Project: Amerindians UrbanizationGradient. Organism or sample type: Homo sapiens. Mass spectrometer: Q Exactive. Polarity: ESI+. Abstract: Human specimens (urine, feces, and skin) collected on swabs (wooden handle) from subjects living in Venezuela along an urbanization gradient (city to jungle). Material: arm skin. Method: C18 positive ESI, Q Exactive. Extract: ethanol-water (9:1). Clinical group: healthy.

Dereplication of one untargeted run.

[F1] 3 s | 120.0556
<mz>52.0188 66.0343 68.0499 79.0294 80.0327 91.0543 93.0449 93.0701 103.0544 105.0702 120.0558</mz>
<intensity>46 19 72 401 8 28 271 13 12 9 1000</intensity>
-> Composition C6H6N3+; not identified further. (p = 1.00).
Assigned peaks: 120.0558: precursor; 93.0449: C5H5N2+ (HCN lost); 79.0294: C4H3N2+ (C2H3N lost); 66.0343: C4H4N+ (C2H2N2 lost); 52.0188: C3H2N+ (C3H4N2 lost)

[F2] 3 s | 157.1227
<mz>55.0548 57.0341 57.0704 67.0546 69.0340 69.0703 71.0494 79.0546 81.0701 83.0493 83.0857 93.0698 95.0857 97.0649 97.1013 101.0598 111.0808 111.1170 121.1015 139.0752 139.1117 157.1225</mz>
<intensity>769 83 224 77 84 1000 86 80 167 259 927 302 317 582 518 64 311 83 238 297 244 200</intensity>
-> C9H17O2+; most likely C9H16O2 as [M+H]+. No structure assigned. Class: Lactones. (p = 0.97).
Chance of each structure for C9H16O2 [M+H]+: 0.07 Hept-trans-2-en-1-yl acetate, CCCCC=CCOC(C)=O; 0.06 hex-2-en-1-yl propanoate, CCCC=CCOC(=O)CC; 0.04 Delta-nonalactone, CCCCC1CCCC(=O)O1; 0.03 Allyl hexanoate, C=CCOC(=O)CCCCC; 0.80 none of these
Assigned peaks: 157.1225: precursor; 139.1117: C9H15O+ (H2O lost); 121.1015: C9H13+ (2 H2O lost); 111.1170: C8H15+ (CH2O2 lost); 111.0808: C7H11O+ (C2H6O lost); 101.0598: C5H9O2+ (C4H8 lost); 97.1013: C7H13+ (C2H4O2 lost); 97.0649: C6H9O+ (C3H8O lost); 95.0857: C7H11+ (C2H6O2 lost); 93.0698: C7H9+ (C2H8O2 lost); 83.0857: C6H11+ (C3H6O2 lost); 83.0493: C5H7O+ (C4H10O lost); 81.0701: C6H9+ (C3H8O2 lost); 79.0546: C6H7+ (C3H10O2 lost); 71.0494: C4H7O+ (C5H10O lost); 69.0703: C5H9+ (C4H8O2 lost); 69.0340: C4H5O+ (C5H12O lost); 67.0546: C5H7+ (C4H10O2 lost); 57.0704: C4H9+ (C5H8O2 lost); 57.0341: C3H5O+ (C6H12O lost); 55.0548: C4H7+ (C5H10O2 lost)

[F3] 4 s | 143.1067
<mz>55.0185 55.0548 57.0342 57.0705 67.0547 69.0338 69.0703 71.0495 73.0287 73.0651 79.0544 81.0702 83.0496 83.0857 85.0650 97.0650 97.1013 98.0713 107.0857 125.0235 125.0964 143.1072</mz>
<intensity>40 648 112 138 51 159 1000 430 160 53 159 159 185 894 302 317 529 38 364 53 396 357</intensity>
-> C8H15O2+; most likely C8H14O2 as [M+H]+. No structure assigned. (p = 0.81).
Chance of each structure for C8H14O2 [M+H]+: 0.10 CCCC1CCCC(=O)O1; 0.90 none of these
Assigned peaks: 143.1072: precursor; 125.0964: C8H13O+ (H2O lost); 107.0857: C8H11+ (2 H2O lost); 97.1013: C7H13+ (CH2O2 lost); 97.0650: C6H9O+ (C2H6O lost); 85.0650: C5H9O+ (C3H6O lost); 83.0857: C6H11+ (C2H4O2 lost); 83.0496: C5H7O+ (C3H8O lost); 81.0702: C6H9+ (C2H6O2 lost); 79.0544: C6H7+ (C2H8O2 lost); 73.0651: C4H9O+ (C4H6O lost); 73.0287: C3H5O2+ (C5H10 lost); 71.0495: C4H7O+ (C4H8O lost); 69.0703: C5H9+ (C3H6O2 lost); 69.0338: C4H5O+ (C4H10O lost); 67.0547: C5H7+ (C3H8O2 lost); 57.0705: C4H9+ (C4H6O2 lost); 57.0342: C3H5O+ (C5H10O lost); 55.0548: C4H7+ (C4H8O2 lost); 55.0185: C3H3O+ (C5H12O lost)

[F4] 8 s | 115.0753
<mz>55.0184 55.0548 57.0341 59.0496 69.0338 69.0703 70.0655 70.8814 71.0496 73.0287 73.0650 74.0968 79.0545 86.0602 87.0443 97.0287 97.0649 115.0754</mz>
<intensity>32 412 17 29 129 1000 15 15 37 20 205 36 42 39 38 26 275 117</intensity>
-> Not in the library, but it fragments like Mevalolactone (CC1(O)CCOC(=O)C1) offset by -15.9949 = -O. Likely C6H10O2, observed as [M+H]+. Likely change: one oxygen fewer (a deoxy form). The scaffold is a hypothesis.
Assigned peaks: 115.0754: precursor; 97.0649: C6H9O+ (H2O lost); 87.0443: C4H7O2+ (C2H4 lost); 79.0545: C6H7+ (2 H2O lost); 73.0650: C4H9O+ (C2H2O lost); 71.0496: C4H7O+ (C2H4O lost); 69.0703: C5H9+ (CH2O2 lost); 69.0338: C4H5O+ (C2H6O lost); 59.0496: C3H7O+ (C3H4O lost); 55.0548: C4H7+ (C2H4O2 lost)

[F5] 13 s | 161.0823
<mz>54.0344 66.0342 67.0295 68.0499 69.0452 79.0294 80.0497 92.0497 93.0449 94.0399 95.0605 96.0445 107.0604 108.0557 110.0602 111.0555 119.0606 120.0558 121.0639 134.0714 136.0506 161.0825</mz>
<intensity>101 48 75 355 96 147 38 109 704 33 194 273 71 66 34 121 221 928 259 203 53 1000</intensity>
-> Composition C8H9N4+; not identified further. (p = 1.00).
Assigned peaks: 161.0825: precursor; 134.0714: C7H8N3+ (HCN lost); 121.0639: C6H7N3+•; 120.0558: C6H6N3+ (C2H3N lost); 119.0606: C7H7N2+ (CH2N2 lost); 108.0557: C5H6N3+ (C3H3N lost); 107.0604: C6H7N2+ (C2H2N2 lost); 95.0605: C5H7N2+ (C3H2N2 lost); 93.0449: C5H5N2+ (C3H4N2 lost); 92.0497: C6H6N+ (C2H3N3 lost); 80.0497: C5H6N+ (C3H3N3 lost); 79.0294: C4H3N2+ (C4H6N2 lost); 69.0452: C3H5N2+ (C5H4N2 lost); 68.0499: C4H6N+ (C4H3N3 lost); 67.0295: C3H3N2+ (C5H6N2 lost); 66.0342: C4H4N+ (C4H5N3 lost); 54.0344: C3H4N+ (C5H5N3 lost)

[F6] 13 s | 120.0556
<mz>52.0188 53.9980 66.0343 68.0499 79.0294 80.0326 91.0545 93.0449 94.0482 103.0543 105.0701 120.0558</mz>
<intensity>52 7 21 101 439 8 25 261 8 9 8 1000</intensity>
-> Composition C6H6N3+; not identified further. (p = 1.00).
Assigned peaks: 120.0558: precursor; 93.0449: C5H5N2+ (HCN lost); 79.0294: C4H3N2+ (C2H3N lost); 66.0343: C4H4N+ (C2H2N2 lost); 52.0188: C3H2N+ (C3H4N2 lost)

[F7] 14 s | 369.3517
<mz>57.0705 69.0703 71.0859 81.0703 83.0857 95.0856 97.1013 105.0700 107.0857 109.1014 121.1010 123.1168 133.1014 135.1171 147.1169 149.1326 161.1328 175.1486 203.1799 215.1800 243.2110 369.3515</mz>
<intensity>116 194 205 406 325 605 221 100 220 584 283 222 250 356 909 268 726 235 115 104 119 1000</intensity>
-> Composition C27H45+; not identified further. Class: Steroids and steroid derivatives. (p = 1.00).
Assigned peaks: 369.3515: precursor; 243.2110: C18H27+ (C9H18 lost); 215.1800: C16H23+ (C11H22 lost); 203.1799: C15H23+ (C12H22 lost); 175.1486: C13H19+ (C14H26 lost); 161.1328: C12H17+; 149.1326: C11H17+; 147.1169: C11H15+; 135.1171: C10H15+; 133.1014: C10H13+; 123.1168: C9H15+; 121.1010: C9H13+; 109.1014: C8H13+; 107.0857: C8H11+; 105.0700: C8H9+; 97.1013: C7H13+; 95.0856: C7H11+; 83.0857: C6H11+; 81.0703: C6H9+; 71.0859: C5H11+; 69.0703: C5H9+; 57.0705: C4H9+

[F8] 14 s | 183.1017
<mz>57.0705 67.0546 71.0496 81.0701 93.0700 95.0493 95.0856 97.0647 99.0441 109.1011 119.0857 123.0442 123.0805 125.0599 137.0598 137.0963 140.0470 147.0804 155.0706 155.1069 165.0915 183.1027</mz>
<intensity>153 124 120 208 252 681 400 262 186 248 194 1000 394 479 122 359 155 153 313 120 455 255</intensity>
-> Composition C10H15O3+; not identified further. (p = 1.00).
Assigned peaks: 183.1027: precursor; 165.0915: C10H13O2+ (H2O lost); 155.1069: C9H15O2+ (CO lost); 155.0706: C8H11O3+ (C2H4 lost); 147.0804: C10H11O+ (2 H2O lost); 140.0470: C7H8O3+•; 137.0963: C9H13O+ (CH2O2 lost); 137.0598: C8H9O2+ (C2H6O lost); 125.0599: C7H9O2+ (C3H6O lost); 123.0805: C8H11O+ (C2H4O2 lost); 123.0442: C7H7O2+ (C3H8O lost); 119.0857: C9H11+ (CH2O2 + H2O lost); 109.1011: C8H13+ (C2H2O3 lost); 99.0441: C5H7O2+ (C5H8O lost); 97.0647: C6H9O+ (C4H6O2 lost); 95.0856: C7H11+ (C3H4O3 lost); 95.0493: C6H7O+ (C4H8O2 lost); 93.0700: C7H9+ (C3H6O3 lost); 81.0701: C6H9+ (C4H6O3 lost); 71.0496: C4H7O+ (C6H8O2 lost); 67.0546: C5H7+ (C5H8O3 lost); 57.0705: C4H9+ (C6H6O3 lost)

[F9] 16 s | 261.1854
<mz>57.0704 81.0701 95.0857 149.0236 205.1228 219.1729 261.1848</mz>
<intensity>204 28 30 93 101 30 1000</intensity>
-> Composition C17H25O2+; not identified further. (p = 0.99).
Chance of each structure for C17H24O2 [M+H]+: 0.08 1-(3,5-ditert-butyl-4-hydroxyphenyl)prop-2-en-1-one, C=CC(=O)c1cc(C(C)(C)C)c(O)c(C(C)(C)C)c1; 0.03 6,8-ditert-butyl-3,4-dihydrochromen-2-one, CC(C)(C)c1cc2c(c(C(C)(C)C)c1)OC(=O)CC2; 0.03 CC(=O)c1cc(C(C)(C)C)c(C=O)c(C(C)(C)C)c1 (in silico); 0.86 none of these
Assigned peaks: 261.1848: precursor; 205.1228: C13H17O2+ (C4H8 lost); 95.0857: C7H11+ (C10H14O2 lost); 81.0701: C6H9+ (C11H16O2 lost); 57.0704: C4H9+

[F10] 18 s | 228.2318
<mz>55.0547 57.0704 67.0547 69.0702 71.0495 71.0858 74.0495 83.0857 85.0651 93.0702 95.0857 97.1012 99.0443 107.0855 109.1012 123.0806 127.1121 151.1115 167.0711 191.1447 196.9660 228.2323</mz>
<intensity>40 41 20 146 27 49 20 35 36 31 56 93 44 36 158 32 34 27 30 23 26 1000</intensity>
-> Composition C14H30NO+; not identified further. (p = 0.95).
Assigned peaks: 228.2323: precursor; 127.1121: C8H15O+ (C6H15N lost); 109.1012: C8H13+ (C6H17NO lost); 107.0855: C8H11+ (C6H19NO lost); 97.1012: C7H13+ (C7H17NO lost); 95.0857: C7H11+ (C7H19NO lost); 93.0702: C7H9+ (C7H21NO lost); 85.0651: C5H9O+ (C9H21N lost); 83.0857: C6H11+ (C8H19NO lost); 71.0858: C5H11+ (C9H19NO lost); 71.0495: C4H7O+ (C10H23N lost); 69.0702: C5H9+ (C9H21NO lost); 67.0547: C5H7+ (C9H23NO lost); 57.0704: C4H9+ (C10H21NO lost); 55.0547: C4H7+ (C10H23NO lost)

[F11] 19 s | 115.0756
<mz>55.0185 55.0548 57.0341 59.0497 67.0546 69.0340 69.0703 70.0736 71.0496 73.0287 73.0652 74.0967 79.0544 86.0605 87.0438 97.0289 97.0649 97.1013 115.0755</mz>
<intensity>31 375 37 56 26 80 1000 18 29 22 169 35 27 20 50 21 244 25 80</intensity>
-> C6H11O2+; most likely C6H10O2 as [M+H]+. No structure assigned. Class: Lactones. (p = 0.99).
Assigned peaks: 115.0755: precursor; 97.0649: C6H9O+ (H2O lost); 87.0438: C4H7O2+ (C2H4 lost); 73.0652: C4H9O+ (C2H2O lost); 69.0703: C5H9+ (CH2O2 lost); 69.0340: C4H5O+ (C2H6O lost); 59.0497: C3H7O+ (C3H4O lost); 55.0548: C4H7+ (C2H4O2 lost)

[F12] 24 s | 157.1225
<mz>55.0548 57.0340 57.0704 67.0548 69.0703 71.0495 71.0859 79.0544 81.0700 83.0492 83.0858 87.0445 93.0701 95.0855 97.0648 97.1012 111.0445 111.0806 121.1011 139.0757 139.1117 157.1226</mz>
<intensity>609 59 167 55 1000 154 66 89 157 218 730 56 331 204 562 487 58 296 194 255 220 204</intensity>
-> C9H17O2+; most likely C9H16O2 as [M+H]+. No structure assigned. Class: Lactones. (p = 0.97).
Chance of each structure for C9H16O2 [M+H]+: 0.07 Hept-trans-2-en-1-yl acetate, CCCCC=CCOC(C)=O; 0.06 hex-2-en-1-yl propanoate, CCCC=CCOC(=O)CC; 0.04 Delta-nonalactone, CCCCC1CCCC(=O)O1; 0.03 Allyl hexanoate, C=CCOC(=O)CCCCC; 0.80 none of these
Assigned peaks: 157.1226: precursor; 139.1117: C9H15O+ (H2O lost); 121.1011: C9H13+ (2 H2O lost); 111.0806: C7H11O+ (C2H6O lost); 97.1012: C7H13+ (C2H4O2 lost); 97.0648: C6H9O+ (C3H8O lost); 95.0855: C7H11+ (C2H6O2 lost); 93.0701: C7H9+ (C2H8O2 lost); 87.0445: C4H7O2+ (C5H10 lost); 83.0858: C6H11+ (C3H6O2 lost); 83.0492: C5H7O+ (C4H10O lost); 81.0700: C6H9+ (C3H8O2 lost); 79.0544: C6H7+ (C3H10O2 lost); 71.0859: C5H11+ (C4H6O2 lost); 71.0495: C4H7O+ (C5H10O lost); 69.0703: C5H9+ (C4H8O2 lost); 67.0548: C5H7+ (C4H10O2 lost); 57.0704: C4H9+ (C5H8O2 lost); 57.0340: C3H5O+ (C6H12O lost); 55.0548: C4H7+ (C5H10O2 lost)

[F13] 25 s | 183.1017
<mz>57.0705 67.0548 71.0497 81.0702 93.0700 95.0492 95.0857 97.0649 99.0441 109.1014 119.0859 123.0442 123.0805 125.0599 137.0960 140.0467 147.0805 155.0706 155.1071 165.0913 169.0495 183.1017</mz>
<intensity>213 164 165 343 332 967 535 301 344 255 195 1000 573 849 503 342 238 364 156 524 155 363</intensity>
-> Composition C10H15O3+; not identified further. (p = 1.00).
Assigned peaks: 183.1017: precursor; 165.0913: C10H13O2+ (H2O lost); 155.1071: C9H15O2+ (CO lost); 155.0706: C8H11O3+ (C2H4 lost); 147.0805: C10H11O+ (2 H2O lost); 140.0467: C7H8O3+•; 137.0960: C9H13O+ (CH2O2 lost); 125.0599: C7H9O2+ (C3H6O lost); 123.0805: C8H11O+ (C2H4O2 lost); 123.0442: C7H7O2+ (C3H8O lost); 119.0859: C9H11+ (CH2O2 + H2O lost); 109.1014: C8H13+ (C2H2O3 lost); 99.0441: C5H7O2+ (C5H8O lost); 97.0649: C6H9O+ (C4H6O2 lost); 95.0857: C7H11+ (C3H4O3 lost); 95.0492: C6H7O+ (C4H8O2 lost); 93.0700: C7H9+ (C3H6O3 lost); 81.0702: C6H9+ (C4H6O3 lost); 71.0497: C4H7O+ (C6H8O2 lost); 67.0548: C5H7+ (C5H8O3 lost); 57.0705: C4H9+ (C6H6O3 lost)

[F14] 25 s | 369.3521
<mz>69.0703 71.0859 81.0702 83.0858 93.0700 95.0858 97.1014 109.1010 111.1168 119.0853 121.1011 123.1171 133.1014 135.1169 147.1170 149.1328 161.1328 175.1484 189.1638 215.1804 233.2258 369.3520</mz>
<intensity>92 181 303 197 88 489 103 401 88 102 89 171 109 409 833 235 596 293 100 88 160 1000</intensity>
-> Composition C27H45+; not identified further. Class: Steroids and steroid derivatives. (p = 1.00).
Assigned peaks: 369.3520: precursor; 233.2258: C17H29+ (C10H16 lost); 215.1804: C16H23+ (C11H22 lost); 189.1638: C14H21+ (C13H24 lost); 175.1484: C13H19+ (C14H26 lost); 161.1328: C12H17+; 149.1328: C11H17+; 147.1170: C11H15+; 135.1169: C10H15+; 133.1014: C10H13+; 123.1171: C9H15+; 121.1011: C9H13+; 119.0853: C9H11+; 111.1168: C8H15+; 109.1010: C8H13+; 97.1014: C7H13+; 95.0858: C7H11+; 93.0700: C7H9+; 83.0858: C6H11+; 81.0702: C6H9+; 71.0859: C5H11+; 69.0703: C5H9+

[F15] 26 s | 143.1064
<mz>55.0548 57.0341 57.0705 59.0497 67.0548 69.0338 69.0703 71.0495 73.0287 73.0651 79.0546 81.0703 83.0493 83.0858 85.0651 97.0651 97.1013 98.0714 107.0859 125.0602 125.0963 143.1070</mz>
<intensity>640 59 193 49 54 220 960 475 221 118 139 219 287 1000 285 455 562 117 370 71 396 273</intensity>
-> C8H15O2+; most likely C8H14O2 as [M+H]+. No structure assigned. (p = 0.81).
Chance of each structure for C8H14O2 [M+H]+: 0.10 CCCC1CCCC(=O)O1; 0.90 none of these
Assigned peaks: 143.1070: precursor; 125.0963: C8H13O+ (H2O lost); 107.0859: C8H11+ (2 H2O lost); 97.1013: C7H13+ (CH2O2 lost); 97.0651: C6H9O+ (C2H6O lost); 85.0651: C5H9O+ (C3H6O lost); 83.0858: C6H11+ (C2H4O2 lost); 83.0493: C5H7O+ (C3H8O lost); 81.0703: C6H9+ (C2H6O2 lost); 79.0546: C6H7+ (C2H8O2 lost); 73.0651: C4H9O+ (C4H6O lost); 73.0287: C3H5O2+ (C5H10 lost); 71.0495: C4H7O+ (C4H8O lost); 69.0703: C5H9+ (C3H6O2 lost); 69.0338: C4H5O+ (C4H10O lost); 67.0548: C5H7+ (C3H8O2 lost); 59.0497: C3H7O+ (C5H8O lost); 57.0705: C4H9+ (C4H6O2 lost); 57.0341: C3H5O+ (C5H10O lost); 55.0548: C4H7+ (C4H8O2 lost)

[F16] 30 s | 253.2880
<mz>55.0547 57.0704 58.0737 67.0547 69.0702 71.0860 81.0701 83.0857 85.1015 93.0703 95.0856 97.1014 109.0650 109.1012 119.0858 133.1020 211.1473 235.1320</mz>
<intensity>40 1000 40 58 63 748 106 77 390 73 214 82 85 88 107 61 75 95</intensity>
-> Composition C18H37+; not identified further. (p = 1.00).
Assigned peaks: 97.1014: C7H13+ (C11H24 lost); 85.1015: C6H13+ (C12H24 lost); 83.0857: C6H11+ (C12H26 lost); 71.0860: C5H11+ (C13H26 lost); 69.0702: C5H9+ (C13H28 lost); 57.0704: C4H9+ (C14H28 lost)

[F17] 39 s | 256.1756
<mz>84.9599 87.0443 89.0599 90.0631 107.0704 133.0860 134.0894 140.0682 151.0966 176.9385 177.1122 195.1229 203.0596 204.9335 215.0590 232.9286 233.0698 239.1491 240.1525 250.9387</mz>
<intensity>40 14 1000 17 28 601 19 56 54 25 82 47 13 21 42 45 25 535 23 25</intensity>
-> C10H22O6, seen as [M+NH4]+; assigned to pentaethylene glycol, OCCOCCOCCOCCOCCO. Class: Organooxygen compounds. (p = 0.90).
Chance of each structure for C10H22O6 [M+NH4]+: 0.90 pentaethylene glycol, OCCOCCOCCOCCOCCO; 0.10 none of these
Assigned peaks: 239.1491: C10H23O6+ (NH3 lost); 195.1229: C8H19O5+ (C2H7NO lost); 177.1122: C8H17O4+ (C2H9NO2 lost); 151.0966: C6H15O4+ (C4H11NO2 lost); 133.0860: C6H13O3+ (C4H13NO3 lost); 89.0599: C4H9O2+ (C6H17NO4 lost)

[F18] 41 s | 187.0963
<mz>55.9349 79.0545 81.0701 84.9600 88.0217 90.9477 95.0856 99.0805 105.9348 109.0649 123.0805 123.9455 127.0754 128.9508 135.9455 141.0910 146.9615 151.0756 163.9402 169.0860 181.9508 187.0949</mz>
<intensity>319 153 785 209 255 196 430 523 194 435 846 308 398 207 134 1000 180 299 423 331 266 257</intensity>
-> C9H15O4+; most likely C9H14O4 as [M+H]+. No structure assigned. (p = 0.95).
Assigned peaks: 187.0949: precursor; 169.0860: C9H13O3+ (H2O lost); 151.0756: C9H11O2+ (2 H2O lost); 141.0910: C8H13O2+ (CH2O2 lost); 127.0754: C7H11O2+ (C2H4O2 lost); 123.0805: C8H11O+ (CH2O2 + H2O lost); 109.0649: C7H9O+ (C2H6O3 lost); 99.0805: C6H11O+ (C3H4O3 lost); 95.0856: C7H11+ (C2H4O4 lost); 81.0701: C6H9+ (C3H6O4 lost); 79.0545: C6H7+ (C3H8O4 lost)

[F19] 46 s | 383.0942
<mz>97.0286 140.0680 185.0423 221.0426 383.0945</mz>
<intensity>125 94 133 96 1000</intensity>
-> C15H20NaO10+; most likely C15H20O10 as [M+Na]+. No structure assigned. (p = 0.99).
Chance of each structure for C15H20O10 [M+Na]+: 0.08 Glucosyringic acid, COc1cc(C(=O)O)cc(OC)c1OC1OC(CO)C(O)C(O)C1O; 0.04 Benzoic acid + 1O, 2MeO, O-Hex, COc1cc(C(=O)OC2OC(CO)C(O)C(O)C2O)cc(OC)c1O; 0.88 none of these
Assigned peaks: 383.0945: precursor; 221.0426: C9H10NaO5+ (C6H10O5 lost); 185.0423: C6H10NaO5+ (C9H10O5 lost); 97.0286: C5H5O2+

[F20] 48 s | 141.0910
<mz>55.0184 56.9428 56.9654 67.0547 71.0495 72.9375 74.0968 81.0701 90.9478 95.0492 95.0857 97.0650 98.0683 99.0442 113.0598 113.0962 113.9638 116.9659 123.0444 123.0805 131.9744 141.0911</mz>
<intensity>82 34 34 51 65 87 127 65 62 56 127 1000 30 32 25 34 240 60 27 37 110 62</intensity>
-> Composition C8H13O2+; not identified further. (p = 1.00).
Chance of each structure for C8H12O2 [M+H]+: 0.23 ethenyl hex-2-enoate, C=COC(=O)C=CCCC; 0.07 6-ethenoxyhex-1-en-3-one, C=COCCCC(=O)C=C; 0.05 CCCC=CC(=O)CC=O (in silico); 0.04 5-oxooct-6-enal, CC=CC(=O)CCCC=O; 0.04 ethenyl 4-methylpent-2-enoate, C=COC(=O)C=CC(C)C; 0.57 none of these
Assigned peaks: 141.0911: precursor; 97.0650: C6H9O+ (C2H4O lost); 95.0857: C7H11+ (CH2O2 lost); 95.0492: C6H7O+ (C2H6O lost); 81.0701: C6H9+ (C2H4O2 lost); 71.0495: C4H7O+ (C4H6O lost); 67.0547: C5H7+ (C3H6O2 lost); 55.0184: C3H3O+ (C5H10O lost)

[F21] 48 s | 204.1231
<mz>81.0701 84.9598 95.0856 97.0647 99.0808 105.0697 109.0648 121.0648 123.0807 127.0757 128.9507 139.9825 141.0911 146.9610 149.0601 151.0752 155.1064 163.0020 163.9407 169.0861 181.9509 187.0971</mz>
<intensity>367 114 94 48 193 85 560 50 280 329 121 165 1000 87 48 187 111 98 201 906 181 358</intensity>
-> Composition C9H18NO4+; not identified further. (p = 1.00).
Assigned peaks: 187.0971: C9H15O4+ (NH3 lost); 169.0861: C9H13O3+ (H2O + NH3 lost); 151.0752: C9H11O2+ (2 H2O + NH3 lost); 141.0911: C8H13O2+ (CH5NO2 lost); 127.0757: C7H11O2+ (C2H7NO2 lost); 123.0807: C8H11O+ (CH7NO3 lost); 121.0648: C8H9O+ (CH9NO3 lost); 109.0648: C7H9O+ (C2H9NO3 lost); 105.0697: C8H9+ (CH9NO4 lost); 99.0808: C6H11O+ (C3H7NO3 lost); 97.0647: C6H9O+ (C3H9NO3 lost); 95.0856: C7H11+ (C2H7NO4 lost); 81.0701: C6H9+ (C3H9NO4 lost)

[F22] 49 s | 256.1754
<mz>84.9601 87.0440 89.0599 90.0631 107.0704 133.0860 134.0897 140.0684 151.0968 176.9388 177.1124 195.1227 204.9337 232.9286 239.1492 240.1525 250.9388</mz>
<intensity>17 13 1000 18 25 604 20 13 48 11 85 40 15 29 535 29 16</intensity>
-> Level 3: C10H22O6 | [M+NH4]+ | pentaethylene glycol or isomer | OCCOCCOCCOCCOCCO.
Assigned peaks: 177.1124: C8H17O4+ (C2H9NO2 lost); 133.0860: C6H13O3+ (C4H13NO3 lost); 89.0599: C4H9O2+ (C6H17NO4 lost); 87.0440: C4H7O2+ (C6H19NO4 lost)

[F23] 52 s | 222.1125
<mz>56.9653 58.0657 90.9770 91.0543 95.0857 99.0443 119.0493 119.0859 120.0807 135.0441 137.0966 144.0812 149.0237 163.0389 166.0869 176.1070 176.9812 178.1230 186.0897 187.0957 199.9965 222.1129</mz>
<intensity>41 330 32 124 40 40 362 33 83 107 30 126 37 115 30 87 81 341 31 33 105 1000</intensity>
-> Composition C12H16NO3+; not identified further. (p = 1.00).
Chance of each structure for C12H16NO3 [M]+: 0.10 C[N+](C)(C)CC(=O)c1ccc(C(=O)O)cc1 (in silico); 0.10 C[N+](C)(C)C(C(=O)O)C(=O)c1ccccc1 (in silico); 0.80 none of these
Assigned peaks: 222.1129: precursor; 178.1230: C11H16NO+ (CO2 lost); 176.1070: C11H14NO+ (CH2O2 lost); 166.0869: C9H12NO2+ (C3H4O lost); 163.0389: C9H7O3+ (C3H9N lost); 149.0237: C8H5O3+ (C4H11N lost); 144.0812: C10H10N+ (C2H6O3 lost); 137.0966: C9H13O+ (C3H3NO2 lost); 135.0441: C8H7O2+ (C4H9NO lost); 120.0807: C8H10N+ (C4H6O3 lost); 119.0859: C9H11+ (C3H5NO3 lost); 119.0493: C8H7O+ (C4H9NO2 lost); 99.0443: C5H7O2+ (C7H9NO lost); 95.0857: C7H11+ (C5H5NO3 lost); 91.0543: C7H7+ (C5H9NO3 lost); 58.0657: C3H8N+ (C9H8O3 lost)

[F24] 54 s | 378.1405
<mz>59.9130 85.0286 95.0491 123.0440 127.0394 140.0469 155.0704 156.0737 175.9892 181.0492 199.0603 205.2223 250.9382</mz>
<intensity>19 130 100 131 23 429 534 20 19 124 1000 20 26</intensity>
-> [M+NH4]+ of C15H20O10: Glucosyringic acid, COc1cc(C(=O)O)cc(OC)c1OC1OC(CO)C(O)C(O)C1O, or an isomer much like it. Class: Tannins. (p = 0.93).
Chance of each structure for C15H20O10 [M+NH4]+: 0.40 Glucosyringic acid, COc1cc(C(=O)O)cc(OC)c1OC1OC(CO)C(O)C(O)C1O; 0.12 Benzoic acid + 1O, 2MeO, O-Hex, COc1cc(C(=O)OC2OC(CO)C(O)C(O)C2O)cc(OC)c1O; 0.48 none of these
Assigned peaks: 199.0603: C9H11O5+ (C6H13NO5 lost); 181.0492: C9H9O4+ (C6H15NO6 lost); 155.0704: C8H11O3+; 140.0469: C7H8O3+•; 123.0440: C7H7O2+; 95.0491: C6H7O+; 85.0286: C4H5O2+

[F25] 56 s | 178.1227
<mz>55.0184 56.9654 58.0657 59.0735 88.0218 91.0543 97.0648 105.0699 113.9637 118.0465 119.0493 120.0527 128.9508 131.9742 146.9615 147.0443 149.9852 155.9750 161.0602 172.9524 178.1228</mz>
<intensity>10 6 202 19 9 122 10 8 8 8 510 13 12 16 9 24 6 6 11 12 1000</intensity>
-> Composition C11H16NO+; not identified further. Class: Benzene and substituted derivatives. Possibly formed in the source. (p = 1.00).
Assigned peaks: 178.1228: precursor; 119.0493: C8H7O+ (C3H9N lost); 91.0543: C7H7+ (C4H9NO lost); 58.0657: C3H8N+ (C8H8O lost)
